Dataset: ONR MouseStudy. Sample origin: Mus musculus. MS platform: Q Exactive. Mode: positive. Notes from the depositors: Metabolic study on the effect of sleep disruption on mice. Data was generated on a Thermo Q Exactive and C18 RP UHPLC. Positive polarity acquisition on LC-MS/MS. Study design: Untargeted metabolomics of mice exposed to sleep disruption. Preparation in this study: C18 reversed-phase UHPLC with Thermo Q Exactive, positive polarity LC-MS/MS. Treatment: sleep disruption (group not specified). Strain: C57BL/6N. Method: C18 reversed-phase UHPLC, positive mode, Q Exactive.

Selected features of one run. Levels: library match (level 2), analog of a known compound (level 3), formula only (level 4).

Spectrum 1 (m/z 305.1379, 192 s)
95.086 | 1.6%; 107.085 | 2.4%; 137.023 | 4.6% <C7H5O3+>; 163.075 | 3.0% <C10H11O2+>; 177.055 | 72.5% <C10H9O3+>; 178.058 | 7.9%; 180.102 | 3.1%; 189.055 | 10.5% <C11H9O3+>; 190.058 | 1.5%; 203.070 | 10.3% <C12H11O3+>; 217.123 | 4.3% <C14H17O2+ (C3H4O3 lost)>; 241.122 | 1.7%; 259.132 | 8.3% <C16H19O3+ (CH2O2 lost)>; 305.138 | 100.0% <precursor>
Ion C17H21O5+, likely [M+H]+ of C17H20O5; structure open. Likely class: Prenol lipids.
Possible structures for C17H20O5 [M+H]+ (probability): CC1(C(=O)O)CCCC2(C)c3cc(O)c(O)cc3C(=O)CC12 (in silico) 0.09; CC1(C(=O)O)CCCC2(C)c3ccc(O)c(O)c3C(=O)CC12 (in silico) 0.06; other 0.85

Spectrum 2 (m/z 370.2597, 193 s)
95.086 | 18.7% <C7H11+>; 107.086 | 15.8% <C8H11+>; 109.101 | 15.6% <C8H13+>; 121.101 | 22.2% <C9H13+>; 123.117 | 22.4% <C9H15+>; 145.101 | 18.1% <C11H13+>; 197.132 | 17.5% <C15H17+>; 209.117 | 51.2% <C12H17O3+>; 211.148 | 53.2%; 253.195 | 37.4% <C19H25+>; 257.153 | 19.0% <C17H21O2+>; 271.170 | 27.0% <C18H23O2+ (C2H13NO3 lost)>; 271.206 | 42.9% <C19H27O+ (CH9NO4 lost)>; 277.179 | 34.5% <C17H25O3+ (C3H11NO2 lost)>; 289.180 | 21.7% <C18H25O3+ (C2H11NO2 lost)>; 299.200 | 34.6% <C20H27O2+ (H9NO3 lost)>; 317.210 | 100.0% <C20H29O3+ (2 H2O + NH3 lost)>; 318.213 | 25.6%
Ion C20H36NO5+, likely [M+NH4]+ of C20H32O5; structure open.

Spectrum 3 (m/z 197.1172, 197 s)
67.055 | 4.1% <C5H7+>; 81.070 | 4.2% <C6H9+>; 91.054 | 10.0% <C7H7+>; 93.070 | 5.6% <C7H9+>; 105.070 | 3.7%; 113.964 | 5.5%; 121.065 | 4.2% <C8H9O+ (C3H8O2 lost)>; 131.974 | 3.7%; 133.101 | 17.6% <C10H13+ (CH2O2 + H2O lost)>; 137.060 | 3.5%; 138.067 | 12.6% <C8H10O2+•>; 151.075 | 100.0% <C9H11O2+ (C2H6O lost)>; 151.111 | 6.2% <C10H15O+ (CH2O2 lost)>; 152.079 | 9.0%; 161.096 | 7.9% <C11H13O+ (2 H2O lost)>; 179.107 | 71.9% <C11H15O2+ (H2O lost)>; 180.110 | 9.8%; 197.117 | 11.8% <precursor>
Ion C11H17O3+, likely [M+H]+ of C11H16O3; structure open.
Possible structures for C11H16O3 [M+H]+ (probability): 3-(3,5-dimethoxyphenyl)propan-1-ol, COc1cc(CCCO)cc(OC)c1 0.06; 3-(3,4-Dimethoxyphenyl)-1-propanol, COc1ccc(CCCO)cc1OC 0.05; Deoxyanserinone B, COc1cc(O)c(C)c(CC(C)O)c1 0.03; other 0.86

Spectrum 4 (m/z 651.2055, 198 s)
176.045 | 4.1%; 177.052 | 5.6% <C8H10NaO3+>; 205.047 | 3.6%; 217.047 | 5.9% <C10H10NaO4+>; 219.064 | 2.2%; 230.055 | 3.7%; 231.062 | 6.1% <C11H12NaO4+>; 401.123 | 6.6%; 411.105 | 18.9%; 412.111 | 4.2%; 426.128 | 100.0%; 427.132 | 30.4%; 536.236 | 5.9%; 651.205 | 50.5% <precursor>
Ion C32H36NaO13+, likely [M+Na]+ of C32H36O13; structure open. Likely class: Furanoid lignans.

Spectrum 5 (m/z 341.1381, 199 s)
86.096 | 9.4%; 137.060 | 100.0% <C8H9O2+>; 175.076 | 14.0% <C11H11O2+>; 187.075 | 36.6% <C12H11O2+>; 189.091 | 14.3% <C12H13O2+>; 217.086 | 18.9% <C13H13O3+>; 231.080 | 9.3% <C17H11O+>; 239.070 | 9.9% <C15H11O3+>; 263.106 | 19.6% <C18H15O2+ (C2H6O3 lost)>; 270.088 | 41.8% <C16H14O4+•>; 271.095 | 40.6% <C16H15O4+ (C4H6O lost)>; 279.103 | 10.6% <C18H15O3+ (C2H6O2 lost)>; 291.101 | 53.2% <C19H15O3+ (CH6O2 lost)>; 292.105 | 13.7%; 308.102 | 9.8%; 311.127 | 10.6% <C19H19O4+ (CH2O lost)>; 323.127 | 35.7% <C20H19O4+ (H2O lost)>; 341.136 | 13.6% <precursor>
Composition C20H21O5+; not identified further.

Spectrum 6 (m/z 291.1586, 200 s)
81.070 | 18.2% <C6H9+>; 95.085 | 20.6% <C7H11+>; 109.101 | 39.6% <C8H13+>; 123.044 | 70.3% <C7H7O2+>; 124.048 | 15.1%; 145.101 | 13.7% <C11H13+>; 149.060 | 30.2% <C9H9O2+>; 163.075 | 45.3% <C10H11O2+>; 175.075 | 12.3% <C11H11O2+>; 199.148 | 24.3% <C15H19+ (C2H4O4 lost)>; 217.158 | 13.6% <C15H21O+ (C2H2O3 lost)>; 227.143 | 45.9% <C16H19O+ (CH2O2 + H2O lost)>; 244.141 | 29.2%; 245.153 | 100.0% <C16H21O2+ (CH2O2 lost)>; 246.156 | 22.8%; 273.149 | 17.9% <C17H21O3+ (H2O lost)>; 273.183 | 15.7%; 291.158 | 62.2% <precursor>
Ion C17H23O4+, likely [M+H]+ of C17H22O4; structure open.
Possible structures for C17H22O4 [M+H]+ (probability): CC1(C(=O)O)CCCC2(C)C3CCC(=O)C=C3C(=O)CC12 0.37; other 0.63

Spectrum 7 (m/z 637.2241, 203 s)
140.068 | 2.7%; 159.042 | 100.0% <C8H8NaO2+>; 160.045 | 9.1%; 177.052 | 6.7% <C8H10NaO3+>; 180.101 | 2.7%; 205.047 | 13.2% <C9H10NaO4+>; 217.047 | 3.0%; 231.063 | 2.2%; 245.078 | 8.0% <C12H14NaO4+>; 371.109 | 5.5% <C18H20NaO7+>; 397.126 | 23.1%; 401.120 | 9.3%; 410.134 | 2.1%; 412.149 | 90.6%; 413.153 | 22.2%; 440.143 | 2.1%; 637.226 | 54.7% <precursor>
Ion C32H38NaO12+, likely [M+Na]+ of C32H38O12; structure open.

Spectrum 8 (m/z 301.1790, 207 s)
74.097 | 28.1%; 85.065 | 32.0% <C5H9O+>; 95.085 | 34.8% <C7H11+>; 107.085 | 32.3% <C8H11+>; 119.085 | 25.6% <C9H11+>; 121.101 | 31.2% <C9H13+>; 131.086 | 28.6% <C10H11+>; 133.101 | 42.6% <C10H13+>; 145.101 | 34.1% <C11H13+>; 173.132 | 21.8% <C13H17+>; 225.127 | 25.1% <C16H17O+ (C3H8O2 lost)>; 255.174 | 67.4% <C18H23O+ (CH2O2 lost)>; 255.210 | 30.9%; 256.178 | 22.2%; 265.159 | 23.3% <C19H21O+ (2 H2O lost)>; 283.169 | 85.1% <C19H23O2+ (H2O lost)>; 284.171 | 23.1%; 301.179 | 100.0% <precursor>
Composition C19H25O3+; not identified further.

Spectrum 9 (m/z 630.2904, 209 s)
84.081 | 4.4%; 95.049 | 4.9% <C6H7O+>; 131.049 | 7.6% <C9H7O+>; 137.060 | 36.7% <C8H9O2+>; 140.068 | 7.0%; 147.044 | 5.1% <C9H7O2+>; 151.039 | 60.5% <C8H7O3+>; 163.076 | 4.3% <C10H11O2+>; 167.070 | 14.6% <C9H11O3+>; 181.050 | 13.8% <C9H9O4+>; 191.070 | 100.0% <C11H11O3+>; 192.074 | 5.9%; 263.091 | 14.7% <C14H15O5+>; 327.129 | 5.4% <C12H23O10+>; 329.146 | 5.2%; 355.115 | 4.6% <C20H19O6+>; 387.145 | 17.0% <C21H23O7+>; 399.328 | 5.0%
Ion C33H44NO11+, likely [M+NH4]+ of C33H40O11; structure open.

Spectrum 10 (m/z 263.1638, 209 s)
81.070 | 7.8% <C6H9+>; 95.049 | 7.8% <C6H7O+>; 95.085 | 6.5% <C7H11+>; 97.065 | 8.4% <C6H9O+>; 107.085 | 2.6% <C8H11+>; 109.065 | 20.2% <C7H9O+>; 109.101 | 2.5% <C8H13+>; 121.101 | 15.1% <C9H13+>; 133.101 | 2.9% <C10H13+>; 139.112 | 3.2% <C9H15O+>; 159.117 | 2.8% <C12H15+>; 196.075 | 3.4%; 199.147 | 11.1% <C15H19+ (CH2O2 + H2O lost)>; 217.123 | 2.4% <C14H17O2+ (C2H6O lost)>; 217.158 | 22.5% <C15H21O+ (CH2O2 lost)>; 218.162 | 6.8%; 245.154 | 3.2% <C16H21O2+ (H2O lost)>; 263.164 | 100.0% <precursor>
Composition C16H23O3+; not identified further.

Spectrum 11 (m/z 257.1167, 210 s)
91.054 | 1.5%; 131.049 | 6.2% <C9H7O+>; 213.091 | 59.1% <C14H13O2+ (C2H4O lost)>; 214.094 | 9.9%; 232.928 | 1.7%; 239.106 | 6.4% <C16H15O2+ (H2O lost)>; 240.110 | 2.0%; 257.117 | 100.0% <precursor>
Composition C16H17O3+; not identified further.

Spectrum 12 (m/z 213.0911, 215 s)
67.054 | 8.6% <C5H7+>; 69.070 | 8.8%; 81.070 | 17.7% <C6H9+>; 83.086 | 8.7%; 85.065 | 6.7%; 91.054 | 14.4% <C7H7+>; 95.085 | 41.9%; 107.049 | 38.8% <C7H7O+>; 109.101 | 11.7%; 119.086 | 6.4%; 121.028 | 7.2% <C7H5O2+ (C7H8 lost)>; 133.101 | 6.4%; 135.044 | 100.0% <C8H7O2+ (C6H6 lost)>; 136.047 | 8.4%; 161.132 | 20.6%; 167.085 | 7.8% <C13H11+ (CH2O2 lost)>; 179.143 | 8.7%; 213.091 | 90.9% <precursor>
Composition C14H13O2+; not identified further.

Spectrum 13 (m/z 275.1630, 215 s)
95.085 | 9.4% <C7H11+>; 107.049 | 27.5% <C7H7O+>; 109.101 | 20.0% <C8H13+>; 121.065 | 10.9% <C8H9O+>; 133.065 | 19.6% <C9H9O+>; 147.080 | 100.0% <C10H11O+>; 148.084 | 11.1%; 159.080 | 21.9% <C11H11O+>; 160.084 | 3.0%; 173.096 | 5.2% <C12H13O+>; 200.029 | 6.7%; 217.032 | 9.0%; 229.159 | 29.1% <C16H21O+ (CH2O2 lost)>; 230.162 | 6.2%; 231.047 | 7.9%; 244.042 | 6.3%; 259.042 | 2.9%; 275.164 | 4.5% <precursor>
Ion C17H23O3+, likely [M+H]+ of C17H22O3; structure open. Likely class: Prenol lipids.
Possible structures for C17H22O3 [M+H]+ (probability): Podocarpic acid, CC1(C(=O)O)CCCC2(C)c3cc(O)ccc3CCC12 0.51; 13-Hydroxy-8,11,13-podocarpatrien-18-oic acid, CC1(C(=O)O)CCCC2(C)c3ccc(O)cc3CCC12 0.09; CC12CCC(=O)C=C1CCC1C2=CCCC1(C)C(=O)O 0.07; other 0.33

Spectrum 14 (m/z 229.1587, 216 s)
67.054 | 2.8%; 81.070 | 3.1%; 95.085 | 5.3% <C7H11+>; 107.049 | 8.1% <C7H7O+>; 109.101 | 11.4% <C8H13+>; 123.117 | 2.5%; 133.065 | 12.7% <C9H9O+ (C7H12 lost)>; 145.065 | 2.5%; 147.080 | 100.0% <C10H11O+ (C6H10 lost)>; 148.084 | 12.7%; 159.080 | 42.7% <C11H11O+ (C5H10 lost)>; 160.084 | 5.0%; 173.096 | 4.8% <C12H13O+ (C4H8 lost)>; 176.095 | 3.1%; 178.046 | 2.7%; 187.051 | 3.2%; 196.057 | 2.5%; 229.160 | 11.5% <precursor>
Composition C16H21O+; not identified further.

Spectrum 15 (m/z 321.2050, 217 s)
95.086 | 20.5% <C7H11+>; 99.080 | 21.0% <C6H11O+>; 107.086 | 19.0% <C8H11+>; 121.101 | 27.1% <C9H13+>; 127.075 | 21.9% <C7H11O2+>; 145.101 | 21.5% <C11H13+>; 147.117 | 22.6% <C11H15+>; 149.096 | 30.7% <C10H13O+>; 159.117 | 18.4% <C12H15+>; 171.117 | 17.6% <C13H15+>; 173.132 | 17.1% <C13H17+>; 187.148 | 16.7% <C14H19+>; 257.190 | 100.0% <C18H25O+ (CH2O2 + H2O lost)>; 258.193 | 21.3%; 275.200 | 39.6% <C18H27O2+ (CH2O2 lost)>; 285.184 | 17.0% <C19H25O2+ (2 H2O lost)>; 303.194 | 28.0% <C19H27O3+ (H2O lost)>; 321.205 | 29.4% <precursor>
Ion C19H29O4+, likely [M+H]+ of C19H28O4; structure open.

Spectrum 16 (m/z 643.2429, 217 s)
131.049 | 6.9% <C9H7O+>; 137.060 | 6.7% <C8H9O2+>; 161.060 | 8.3% <C10H9O2+>; 163.075 | 8.1% <C10H11O2+>; 165.054 | 6.3% <C9H9O3+>; 167.070 | 57.0% <C9H11O3+>; 173.060 | 10.5% <C11H9O2+>; 181.049 | 72.2% <C9H9O4+ (*C(=O)c1cc(OC)c(O)c(OC)c1)>; 182.053 | 7.3%; 191.070 | 100.0% <C11H11O3+>; 192.074 | 9.1%; 219.102 | 7.5% <C13H15O3+>; 225.076 | 9.9% <C11H13O5+ (*C(CO)C(=O)c1cc(OC)c(O)c(OC)c1)>; 233.080 | 12.6% <C13H13O4+>; 235.096 | 7.3% <C13H15O4+>; 263.091 | 8.7% <C14H15O5+>; 325.106 | 6.8% <C19H17O5+>; 417.155 | 15.5% <C22H25O8+>
Neutral formula C33H38O13 ([M+H]+); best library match HDPP-syringaresinol, SMILES COc1cc(C(=O)C(CO)Oc2c(OC)cc(C3OCC4C(c5cc(OC)c(O)c(OC)c5)OCC34)cc2OC)cc(OC)c1O. A positional isomer or stereoisomer could give the same spectrum.

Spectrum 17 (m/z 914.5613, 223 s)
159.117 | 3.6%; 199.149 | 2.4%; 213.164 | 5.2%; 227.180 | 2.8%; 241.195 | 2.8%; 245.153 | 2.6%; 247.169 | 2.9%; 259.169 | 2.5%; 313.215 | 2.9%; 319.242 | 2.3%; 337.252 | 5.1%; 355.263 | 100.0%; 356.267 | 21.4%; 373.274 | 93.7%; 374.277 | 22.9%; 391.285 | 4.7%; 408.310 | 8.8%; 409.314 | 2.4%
Unassigned.

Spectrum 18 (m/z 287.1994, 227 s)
81.070 | 21.8% <C6H9+>; 107.085 | 25.9% <C8H11+>; 109.101 | 37.4% <C8H13+>; 119.085 | 20.5% <C9H11+>; 121.101 | 26.5% <C9H13+>; 131.085 | 22.1% <C10H11+>; 133.101 | 95.9% <C10H13+>; 147.081 | 21.8% <C10H11O+>; 159.117 | 40.7% <C12H15+>; 171.117 | 24.7% <C13H15+>; 173.132 | 20.5% <C13H17+>; 185.133 | 31.3% <C14H17+>; 199.148 | 22.8% <C15H19+ (C4H8O2 lost)>; 227.143 | 36.9% <C16H19O+ (C3H8O lost)>; 241.195 | 66.2% <C18H25+ (CH2O2 lost)>; 259.205 | 25.6% <C18H27O+ (CO lost)>; 269.189 | 49.5% <C19H25O+ (H2O lost)>; 287.200 | 100.0% <precursor>
Composition C19H27O2+; not identified further.

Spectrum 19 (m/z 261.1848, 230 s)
81.070 | 6.0% <C6H9+>; 95.086 | 8.3% <C7H11+>; 105.070 | 4.2% <C8H9+>; 107.086 | 30.5% <C8H11+>; 109.101 | 6.2% <C8H13+>; 119.086 | 5.9% <C9H11+>; 121.101 | 7.8% <C9H13+>; 125.096 | 4.8% <C8H13O+>; 133.101 | 7.4% <C10H13+>; 145.101 | 5.5% <C11H13+>; 147.117 | 4.4% <C11H15+>; 159.117 | 35.9% <C12H15+>; 173.133 | 5.0% <C13H17+ (C4H8O2 lost)>; 205.123 | 4.5% <C13H17O2+ (C4H8 lost)>; 215.180 | 100.0% <C16H23+ (CH2O2 lost)>; 216.183 | 18.5%; 243.175 | 6.6% <C17H23O+ (H2O lost)>; 261.184 | 40.6% <precursor>
Composition C17H25O2+; not identified further.

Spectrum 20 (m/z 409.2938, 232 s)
59.061 | 13.1%; 81.070 | 15.9% <C6H9+>; 95.086 | 14.2% <C7H11+>; 105.070 | 14.5% <C8H9+>; 107.085 | 17.0% <C8H11+>; 109.101 | 16.4% <C8H13+>; 121.101 | 13.5% <C9H13+>; 135.117 | 14.9% <C10H15+>; 147.117 | 20.2% <C11H15+>; 159.117 | 29.5% <C12H15+>; 161.133 | 20.2% <C12H17+>; 213.164 | 14.3% <C16H21+>; 261.148 | 49.6%; 341.163 | 18.4%; 355.263 | 100.0% <C24H35O2+ (3 H2O lost)>; 356.266 | 33.4%; 369.167 | 83.2%; 373.274 | 17.6% <C24H37O3+ (2 H2O lost)>
Composition C24H41O5+; not identified further. Likely class: Steroids and steroid derivatives.

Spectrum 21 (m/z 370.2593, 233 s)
81.070 | 19.0% <C6H9+>; 123.117 | 40.0% <C9H15+>; 133.101 | 17.8% <C10H13+>; 159.117 | 16.9% <C12H15+>; 197.132 | 16.7% <C15H17+>; 201.164 | 30.0% <C15H21+>; 211.148 | 39.5%; 247.169 | 18.4%; 253.195 | 38.1% <C19H25+>; 271.205 | 58.6% <C19H27O+ (CH9NO4 lost)>; 272.208 | 16.4%; 289.216 | 23.6% <C19H29O2+ (CH7NO3 lost)>; 299.200 | 25.5% <C20H27O2+ (H9NO3 lost)>; 300.197 | 24.3% <C19H26NO2+ (CH10O3 lost)>; 317.211 | 100.0% <C20H29O3+ (2 H2O + NH3 lost)>; 318.214 | 26.4%; 335.219 | 17.8% <C20H31O4+ (H2O + NH3 lost)>; 353.247 | 31.3%
Composition C20H36NO5+; not identified further.

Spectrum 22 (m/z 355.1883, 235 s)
81.070 | 6.9% <C6H9+>; 95.086 | 6.5% <C7H11+>; 105.070 | 5.9% <C8H9+>; 107.085 | 5.3% <C8H11+>; 119.085 | 4.4% <C9H11+>; 121.101 | 4.9% <C9H13+>; 133.101 | 4.9% <C10H13+>; 135.117 | 5.0% <C10H15+>; 145.101 | 5.7% <C11H13+>; 147.117 | 6.7% <C11H15+>; 159.117 | 14.2% <C12H15+>; 161.132 | 6.3% <C12H17+>; 173.132 | 5.8% <C13H17+>; 315.195 | 5.5%; 337.177 | 100.0% <C20H26NaO3+ (H2O lost)>; 337.252 | 4.4%; 338.180 | 24.3%; 355.189 | 70.5% <precursor>
Ion C20H28NaO4+, likely [M+Na]+ of C20H28O4; structure open. Likely class: Prenol lipids.

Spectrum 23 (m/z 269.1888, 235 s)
59.050 | 15.7% <C3H7O+>; 69.070 | 7.0% <C5H9+>; 81.070 | 16.5% <C6H9+>; 93.070 | 7.6% <C7H9+>; 95.085 | 20.4% <C7H11+>; 109.102 | 7.7% <C8H13+>; 135.081 | 7.5% <C9H11O+>; 155.085 | 8.6% <C12H11+>; 169.101 | 12.3% <C13H13+>; 171.117 | 8.1% <C13H15+ (C6H10O lost)>; 175.112 | 9.1% <C12H15O+ (C7H10 lost)>; 187.112 | 7.9% <C13H15O+ (C6H10 lost)>; 209.133 | 9.6% <C16H17+ (C3H8O lost)>; 211.148 | 16.8% <C16H19+ (C3H6O lost)>; 213.128 | 9.5% <C15H17O+ (C4H8 lost)>; 227.143 | 7.4% <C16H19O+ (C3H6 lost)>; 251.180 | 10.4% <C19H23+ (H2O lost)>; 269.190 | 100.0% <precursor>
Composition C19H25O+; not identified further.

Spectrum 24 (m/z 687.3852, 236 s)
337.177 | 57.8% <C20H26NaO3+>; 338.180 | 13.6%; 339.192 | 4.0%; 353.173 | 5.4%; 354.175 | 3.0%; 355.188 | 100.0%; 355.242 | 4.7%; 356.191 | 21.9%; 357.203 | 7.2%
Composition C40H56NaO8+; not identified further.

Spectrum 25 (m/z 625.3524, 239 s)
72.972 | 2.1%; 77.055 | 2.4%; 140.068 | 9.7%; 185.096 | 66.7% <C13H13O+>; 186.099 | 5.9%; 267.174 | 9.4% <C19H23O+>; 313.179 | 100.0% <C20H25O3+>; 314.184 | 21.1%; 427.269 | 2.7%; 590.079 | 2.8%
Composition C40H49O6+; not identified further.

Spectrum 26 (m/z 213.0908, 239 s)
91.054 | 10.2% <C7H7+>; 103.054 | 7.2% <C8H7+>; 107.049 | 39.9% <C7H7O+>; 108.052 | 3.1%; 109.028 | 3.3%; 121.028 | 6.7% <C7H5O2+ (C7H8 lost)>; 135.044 | 100.0% <C8H7O2+ (C6H6 lost)>; 136.047 | 9.2%; 143.086 | 2.0%; 167.085 | 9.0% <C13H11+ (CH2O2 lost)>; 177.070 | 2.8%; 195.080 | 4.3% <C14H11O+ (H2O lost)>; 213.091 | 88.5% <precursor>
Composition C14H13O2+; not identified further. Likely class: Stilbenes.

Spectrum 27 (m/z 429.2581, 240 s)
81.070 | 3.5% <C6H9+>; 95.086 | 5.3% <C7H11+>; 105.070 | 3.6% <C8H9+>; 107.085 | 4.1% <C8H11+>; 109.101 | 3.8% <C8H13+>; 119.085 | 3.2% <C9H11+>; 133.065 | 54.2% <C9H9O+>; 133.101 | 2.9% <C10H13+>; 134.068 | 4.5%; 145.101 | 3.6% <C11H13+>; 157.102 | 3.4% <C12H13+>; 159.116 | 3.5% <C12H15+>; 353.246 | 3.0%; 371.258 | 3.7%; 389.188 | 6.7%; 389.231 | 3.1%; 411.289 | 8.2%; 429.261 | 100.0% <precursor>
Ion C24H38NaO5+, likely [M+Na]+ of C24H38O5; structure open. Likely class: Steroids and steroid derivatives.
Possible structures for C24H38O5 [M+Na]+ (probability): 3-Dehydrocholic acid, CC(CCC(=O)O)C1CCC2C3C(O)CC4CC(=O)CCC4(C)C3CC(O)C12C 0.26; 3alpha,6beta,7beta-Trihydroxy-5beta-chol-22-en-24-oic Acid, CC(C=CC(=O)O)C1CCC2C3C(O)C(O)C4CC(O)CCC4(C)C3CCC12C 0.06; CC1CCC(=O)OC2CC3C4C(O)CC5CC(O)CCC5(C)C4CC(O)C3(C)C12 0.03; other 0.65

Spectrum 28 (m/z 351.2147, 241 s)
95.085 | 4.7% <C7H11+>; 159.117 | 5.4% <C12H15+>; 173.133 | 6.2% <C13H17+>; 197.133 | 4.9%; 199.148 | 8.1% <C15H19+>; 201.164 | 19.9% <C15H21+>; 209.116 | 5.9% <C12H17O3+>; 217.159 | 6.2% <C15H21O+>; 241.195 | 4.7% <C18H25+>; 253.195 | 9.5% <C19H25+ (CH6O5 lost)>; 259.205 | 6.7% <C18H27O+ (C2H4O4 lost)>; 269.189 | 12.4% <C19H25O+ (CH6O4 lost)>; 271.205 | 17.2% <C19H27O+ (CH4O4 lost)>; 287.200 | 15.2% <C19H27O2+ (CH2O2 + H2O lost)>; 315.195 | 5.6% <C20H27O3+ (2 H2O lost)>; 317.211 | 14.1%; 333.204 | 5.6% <C20H29O4+ (H2O lost)>; 351.214 | 100.0% <precursor>
Ion C20H31O5+, likely [M+H]+ of C20H30O5; structure open.

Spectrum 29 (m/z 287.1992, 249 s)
67.055 | 15.8% <C5H7+>; 69.070 | 17.3% <C5H9+>; 81.070 | 43.1% <C6H9+>; 93.070 | 18.4% <C7H9+>; 95.086 | 49.7% <C7H11+>; 107.085 | 22.5% <C8H11+>; 109.101 | 41.5% <C8H13+>; 121.101 | 29.5% <C9H13+>; 133.101 | 25.6% <C10H13+>; 135.117 | 16.7% <C10H15+>; 159.117 | 22.6% <C12H15+>; 163.148 | 16.5% <C12H19+>; 171.117 | 17.0% <C13H15+>; 173.132 | 18.8% <C13H17+>; 185.132 | 27.6% <C14H17+>; 241.195 | 42.6% <C18H25+ (CH2O2 lost)>; 269.190 | 20.7% <C19H25O+ (H2O lost)>; 287.200 | 100.0% <precursor>
Composition C19H27O2+; not identified further.
